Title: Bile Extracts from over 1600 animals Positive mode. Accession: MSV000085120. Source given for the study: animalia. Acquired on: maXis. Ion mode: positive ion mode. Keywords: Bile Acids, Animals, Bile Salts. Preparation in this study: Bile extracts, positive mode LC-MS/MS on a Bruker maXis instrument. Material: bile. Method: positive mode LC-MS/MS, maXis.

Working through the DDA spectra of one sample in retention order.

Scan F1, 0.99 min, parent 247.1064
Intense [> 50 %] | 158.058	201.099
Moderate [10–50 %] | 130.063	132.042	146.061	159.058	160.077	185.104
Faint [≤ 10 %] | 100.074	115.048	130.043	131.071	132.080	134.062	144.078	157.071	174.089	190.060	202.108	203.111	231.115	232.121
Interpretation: C13H15N2O3+; most likely C13H14N2O3 as [M+H]+. No structure assigned. (p = 0.74).
Fragment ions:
201.099 C12H13N2O+ (loss of CH2O2)
174.089 C11H12NO+ (loss of C2H3NO2)
158.058 C10H8NO+ (loss of C3H7NO2)
146.061 C9H8NO+ (loss of C4H7NO2)
132.080 C9H10N+ (loss of C4H5NO3)
130.063 C9H8N+ (loss of C4H7NO3)
115.048 C4H7N2O2+ (loss of C9H8O)
100.074 C5H10NO+ (loss of C8H5NO2)
Candidates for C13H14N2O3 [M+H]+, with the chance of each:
CC1NC(C(=O)O)CC12C(=O)Nc1ccccc12 (in silico) (0.15)
CC1NC(C)C2(OC1=O)C(=O)Nc1ccccc12 (in silico) (0.03)
something else (0.82)

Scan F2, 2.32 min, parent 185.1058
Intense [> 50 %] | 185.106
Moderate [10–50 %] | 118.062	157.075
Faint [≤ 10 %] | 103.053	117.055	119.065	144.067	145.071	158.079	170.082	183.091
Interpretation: C12H13N2+; most likely C12H12N2 as [M+H]+. No structure assigned. Class: Azoles. (p = 0.95).
Fragment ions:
185.106 precursor
157.075 C10H9N2+ (loss of C2H4)
103.053 C8H7+ (loss of C4H6N2)
Candidates, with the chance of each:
2-phenyl-1,5,6,7-tetrahydropyrrolo[1,2-a]imidazol-4-ium, c1ccc(-c2c[n+]3c([nH]2)CCC3)cc1 as [M+H]+ (0.12)
5-phenyl-2-prop-2-enyl-1H-imidazole, C=CCc1ncc(-c2ccccc2)[nH]1 as [M+H]+ (0.04)
something else (0.84)

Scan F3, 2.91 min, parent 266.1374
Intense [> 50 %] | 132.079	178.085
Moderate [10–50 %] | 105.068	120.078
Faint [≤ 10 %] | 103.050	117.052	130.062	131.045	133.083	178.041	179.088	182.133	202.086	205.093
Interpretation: The ion is C14H20NO4+. Class: Carboxylic acids and derivatives. (p = 0.91).
Fragment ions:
202.086 C12H12NO2+ (loss of C2H8O2)
178.085 C10H12NO2+ (loss of C4H8O2)
132.079 C9H10N+ (loss of C5H10O4)
105.068 C8H9+ (loss of C6H11NO4)

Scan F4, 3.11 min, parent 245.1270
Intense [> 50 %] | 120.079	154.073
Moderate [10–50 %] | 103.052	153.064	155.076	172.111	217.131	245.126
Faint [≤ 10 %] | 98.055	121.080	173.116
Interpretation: The ion is C14H17N2O2+. Class: Carboxylic acids and derivatives. (p = 1.00).
Fragment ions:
245.126 precursor
217.131 C13H17N2O+ (loss of CO)
172.111 C12H14N+ (loss of C2H3NO2)
153.064 C7H9N2O2+ (loss of C7H8)
120.079 C8H10N+ (loss of C6H7NO2)

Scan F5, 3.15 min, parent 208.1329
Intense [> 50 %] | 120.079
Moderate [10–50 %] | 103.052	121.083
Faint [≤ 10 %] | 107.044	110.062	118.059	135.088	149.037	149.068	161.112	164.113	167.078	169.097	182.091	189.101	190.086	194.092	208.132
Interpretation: The ion is C12H18NO2+. (p = 0.96).
Fragment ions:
208.132 precursor
120.079 C8H10N+ (loss of C4H8O2)

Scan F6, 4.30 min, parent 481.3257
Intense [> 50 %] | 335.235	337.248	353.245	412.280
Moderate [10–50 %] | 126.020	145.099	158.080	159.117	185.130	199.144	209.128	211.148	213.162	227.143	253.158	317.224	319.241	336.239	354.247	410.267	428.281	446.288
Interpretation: The ion is C26H45N2O6+. Another ion of the same compound would help confirm this. (p = 0.93).
Fragment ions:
446.288 C26H40NO5+ (loss of H2O + NH3)
410.267 C26H36NO3+ (loss of H9NO3)
353.245 C24H33O2+ (loss of C2H12N2O4)
335.235 C24H31O+ (loss of C2H14N2O5)
319.241 C24H31+ (loss of C2H14N2O6)
317.224 C24H29+ (loss of C2H16N2O6)
253.158 C18H21O+
227.143 C16H19O+
213.162 C16H21+
211.148 C16H19+
209.128 C11H17N2O2+
199.144 C10H19N2O2+
185.130 C14H17+
159.117 C12H15+
158.080 C7H12NO3+
145.099 C11H13+

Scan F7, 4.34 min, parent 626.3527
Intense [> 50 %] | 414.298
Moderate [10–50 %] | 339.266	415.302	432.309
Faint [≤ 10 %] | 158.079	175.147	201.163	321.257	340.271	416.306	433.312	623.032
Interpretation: Level 3: related to the [M+H]+ ion of a known compound, CC(CCC(=O)O)C1CCC2C3CCC4CC(OC5OC(C(=O)O)C(O)C(O)C5O)CCC4(C)C3CC(O)C12C, with +C2H3NO (+57.0215 Da). Formula C32H51NO11, [M+H]+. Treat the relationship as a lead only.
Fragment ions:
414.298 C26H40NO3+
339.266 C24H35O+
321.257 C24H33+
201.163 C15H21+
175.147 C13H19+

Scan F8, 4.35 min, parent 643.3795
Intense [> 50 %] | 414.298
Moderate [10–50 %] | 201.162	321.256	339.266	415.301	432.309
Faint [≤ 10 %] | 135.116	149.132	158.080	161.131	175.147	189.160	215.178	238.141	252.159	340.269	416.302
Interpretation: C32H55N2O11+; most likely C32H51NO11 as [M+NH4]+. No structure assigned. Class: Steroids and steroid derivatives. (p = 0.91).
Fragment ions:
432.309 C26H42NO4+
414.298 C26H40NO3+
339.266 C24H35O+
321.256 C24H33+
252.159 C14H22NO3+
238.141 C13H20NO3+
215.178 C16H23+
201.162 C15H21+
189.160 C9H21N2O2+
175.147 C13H19+
161.131 C12H17+
158.080 C7H12NO3+
149.132 C11H17+
135.116 C10H15+
Candidates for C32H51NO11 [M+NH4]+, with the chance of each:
Glycochenodeoxycholic acid 3-glucuronide, CC(CCC(=O)NCC(=O)O)C1CCC2C3C(O)CC4CC(OC5OC(C(=O)O)C(O)C(O)C5O)CCC4(C)C3CCC12C (0.30)
something else (0.70)

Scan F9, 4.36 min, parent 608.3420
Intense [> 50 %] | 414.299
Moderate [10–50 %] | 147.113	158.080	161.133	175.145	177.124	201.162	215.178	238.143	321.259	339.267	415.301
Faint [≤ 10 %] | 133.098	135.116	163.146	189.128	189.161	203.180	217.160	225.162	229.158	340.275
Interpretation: The ion is C32H50NO10+. Another ion of the same compound would help confirm this. (p = 0.97).
Fragment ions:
414.299 C26H40NO3+ (loss of C6H10O7)
339.267 C24H35O+
238.143 C13H20NO3+
229.158 C16H21O+
225.162 C17H21+
215.178 C16H23+
203.180 C15H23+
201.162 C15H21+
189.128 C13H17O+
163.146 C12H19+
161.133 C12H17+
158.080 C7H12NO3+
135.116 C10H15+

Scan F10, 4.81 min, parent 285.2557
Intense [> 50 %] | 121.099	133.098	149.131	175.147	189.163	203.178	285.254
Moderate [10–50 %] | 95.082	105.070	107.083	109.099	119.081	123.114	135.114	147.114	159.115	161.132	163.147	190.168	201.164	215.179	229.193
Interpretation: The ion is C21H33+. (p = 1.00).
Fragment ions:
285.254 precursor
229.193 C17H25+ (loss of C4H8)
215.179 C16H23+ (loss of C5H10)
203.178 C15H23+ (loss of C6H10)
201.164 C15H21+ (loss of C6H12)
189.163 C14H21+ (loss of C7H12)
175.147 C13H19+ (loss of C8H14)
163.147 C12H19+ (loss of C9H14)
161.132 C12H17+ (loss of C9H16)
159.115 C12H15+ (loss of C9H18)
149.131 C11H17+ (loss of C10H16)
121.099 C9H13+ (loss of C12H20)
109.099 C8H13+ (loss of C13H20)
105.070 C8H9+ (loss of C13H24)
Candidates, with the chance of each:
pregnanediol, CC(O)C1CCC2C3CCC4CC(O)CCC4(C)C3CCC12C as [M+H-2H2O]+ (0.30)
C=C1CCC(=CC=C2CCCC3(C)C(C)CCC23)CC1C as [M+H]+ (0.06)
bolasterone m, CC1CC2CC(O)CCC2(C)C2CCC3(C)C(CCC3(C)O)C12 as [M+H-2H2O]+ (0.03)
something else (0.61)

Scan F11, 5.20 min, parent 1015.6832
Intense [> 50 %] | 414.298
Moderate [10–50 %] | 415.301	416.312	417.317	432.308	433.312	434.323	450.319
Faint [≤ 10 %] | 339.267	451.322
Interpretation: Unassigned.

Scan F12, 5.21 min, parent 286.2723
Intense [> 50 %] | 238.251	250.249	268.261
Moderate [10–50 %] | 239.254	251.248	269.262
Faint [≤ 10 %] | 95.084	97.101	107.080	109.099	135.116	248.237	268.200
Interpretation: C17H36NO2+; most likely C17H35NO2 as [M+H]+. No structure assigned. (p = 0.95).
Fragment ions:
268.261 C17H34NO+ (loss of H2O)
250.249 C17H32N+ (loss of 2 H2O)
238.251 C16H32N+ (loss of CH4O2)
135.116 C10H15+ (loss of C7H21NO2)
109.099 C8H13+ (loss of C9H23NO2)
97.101 C7H13+ (loss of C10H23NO2)
95.084 C7H11+ (loss of C10H25NO2)

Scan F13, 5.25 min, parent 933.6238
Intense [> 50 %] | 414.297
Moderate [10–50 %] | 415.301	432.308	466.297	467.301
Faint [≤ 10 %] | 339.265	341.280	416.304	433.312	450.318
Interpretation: No annotation.

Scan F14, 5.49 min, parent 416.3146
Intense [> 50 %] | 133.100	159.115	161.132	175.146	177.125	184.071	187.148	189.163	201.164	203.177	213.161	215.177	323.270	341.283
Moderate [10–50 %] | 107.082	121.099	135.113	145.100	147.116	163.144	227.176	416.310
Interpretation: Level 4: C26H42NO3+.
Fragment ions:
416.310 precursor
341.283 C24H37O+ (loss of C2H5NO2)
323.270 C24H35+ (loss of C2H7NO3)
227.176 C17H23+ (loss of C9H19NO3)
215.177 C16H23+
213.161 C16H21+
203.177 C15H23+
201.164 C15H21+
189.163 C14H21+
187.148 C14H19+
177.125 C12H17O+
175.146 C13H19+
161.132 C12H17+
159.115 C12H15+
147.116 C11H15+
145.100 C11H13+
133.100 C10H13+
121.099 C9H13+

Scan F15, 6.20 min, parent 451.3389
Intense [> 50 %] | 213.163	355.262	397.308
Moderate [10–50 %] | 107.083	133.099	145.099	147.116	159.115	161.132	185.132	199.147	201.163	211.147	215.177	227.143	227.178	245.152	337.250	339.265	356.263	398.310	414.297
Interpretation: C27H47O5+; most likely C27H46O5 as [M+H]+. No structure assigned. Class: Steroids and steroid derivatives. (p = 0.84).
Fragment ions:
397.308 C27H41O2+ (loss of 3 H2O)
355.262 C24H35O2+ (loss of C3H12O3)
339.265 C24H35O+ (loss of C3H12O4)
337.250 C24H33O+ (loss of C3H14O4)
245.152 C16H21O2+
227.178 C17H23+
227.143 C16H19O+
215.177 C16H23+
213.163 C16H21+
211.147 C16H19+
201.163 C15H21+
199.147 C15H19+
185.132 C14H17+
161.132 C12H17+
159.115 C12H15+
147.116 C11H15+
145.099 C11H13+
133.099 C10H13+
Candidates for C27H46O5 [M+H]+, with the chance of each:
CC(C)OC(=O)CCC(C)C1CCC2C3C(O)CC4CC(O)CCC4(C)C3CC(O)C12C (0.45)
CCCC1C(O)C2C(CC(O)C3(C)C(C(C)CCC(=O)O)CCC23)C2(C)CCC(O)CC12 (0.06)
CCCOC(=O)CCC(C)C1CCC2C3C(O)CC4CC(O)CCC4(C)C3CC(O)C12C (0.04)
something else (0.45)

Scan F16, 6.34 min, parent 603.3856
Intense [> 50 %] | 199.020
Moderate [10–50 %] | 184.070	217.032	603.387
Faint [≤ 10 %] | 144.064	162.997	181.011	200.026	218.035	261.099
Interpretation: C33H56NaO8+; most likely C33H56O8 as [M+Na]+. No structure assigned. Class: Steroids and steroid derivatives. (p = 0.94).
Fragment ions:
603.387 precursor
199.020 C6H8NaO6+

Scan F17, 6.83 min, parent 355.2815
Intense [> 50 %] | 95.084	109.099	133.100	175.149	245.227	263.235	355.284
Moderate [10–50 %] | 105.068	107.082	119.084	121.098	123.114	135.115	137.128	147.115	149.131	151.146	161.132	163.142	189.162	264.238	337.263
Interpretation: C21H39O4+; most likely C21H38O4 as [M+H]+. No structure assigned. Class: Fatty Acyls. (p = 0.97).
Fragment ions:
355.284 precursor
263.235 C18H31O+ (loss of C3H8O3)
245.227 C18H29+ (loss of C3H10O4)
189.162 C14H21+ (loss of C7H18O4)
161.132 C12H17+ (loss of C9H22O4)
151.146 C11H19+
149.131 C11H17+
147.115 C11H15+
135.115 C10H15+
133.100 C10H13+
119.084 C9H11+
105.068 C8H9+
95.084 C7H11+

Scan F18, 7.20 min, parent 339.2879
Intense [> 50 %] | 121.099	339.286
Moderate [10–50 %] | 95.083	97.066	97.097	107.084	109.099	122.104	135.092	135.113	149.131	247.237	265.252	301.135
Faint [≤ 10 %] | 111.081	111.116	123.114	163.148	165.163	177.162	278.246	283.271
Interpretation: The ion is C21H39O3+. (p = 1.00).
Fragment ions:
339.286 precursor
265.252 C18H33O+ (loss of C3H6O2)
177.162 C13H21+ (loss of C8H18O3)
165.163 C12H21+ (loss of C9H18O3)
163.148 C12H19+ (loss of C9H20O3)
149.131 C11H17+ (loss of C10H22O3)
121.099 C9H13+
111.116 C8H15+
111.081 C7H11O+
109.099 C8H13+
107.084 C8H11+
Candidates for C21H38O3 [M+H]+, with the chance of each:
Glycidyl oleate, CCCCCCCCC=CCCCCCCCC(=O)OCC1CO1 (0.07)
something else (0.93)

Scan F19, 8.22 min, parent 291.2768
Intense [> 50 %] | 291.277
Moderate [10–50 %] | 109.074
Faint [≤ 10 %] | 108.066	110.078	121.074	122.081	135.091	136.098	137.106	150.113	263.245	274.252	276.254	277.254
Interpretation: The ion is C19H35N2+. (p = 0.99).
Fragment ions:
291.277 precursor
274.252 C19H32N+ (loss of NH3)
263.245 C17H31N2+ (loss of C2H4)
137.106 C8H13N2+ (loss of C11H22)
135.091 C8H11N2+ (loss of C11H24)
121.074 C7H9N2+ (loss of C12H26)
109.074 C6H9N2+ (loss of C13H26)

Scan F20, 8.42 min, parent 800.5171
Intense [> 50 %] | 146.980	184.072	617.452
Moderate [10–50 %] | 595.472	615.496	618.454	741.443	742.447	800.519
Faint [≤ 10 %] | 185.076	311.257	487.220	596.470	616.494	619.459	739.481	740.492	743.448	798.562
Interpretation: The ion is C44H76NNaO8P+. Class: Glycerophospholipids. (p = 0.98).
Fragment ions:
800.519 precursor
741.443 C41H67NaO8P+ (loss of C3H9N)
740.492 C42H72NNaO6P+ (loss of C2H4O2)
596.470 C33H68NNaO4P+
595.472 C39H63O4+
487.220 C25H37NaO6P+
311.257 C19H35O3+
146.980 C2H5NaO4P+
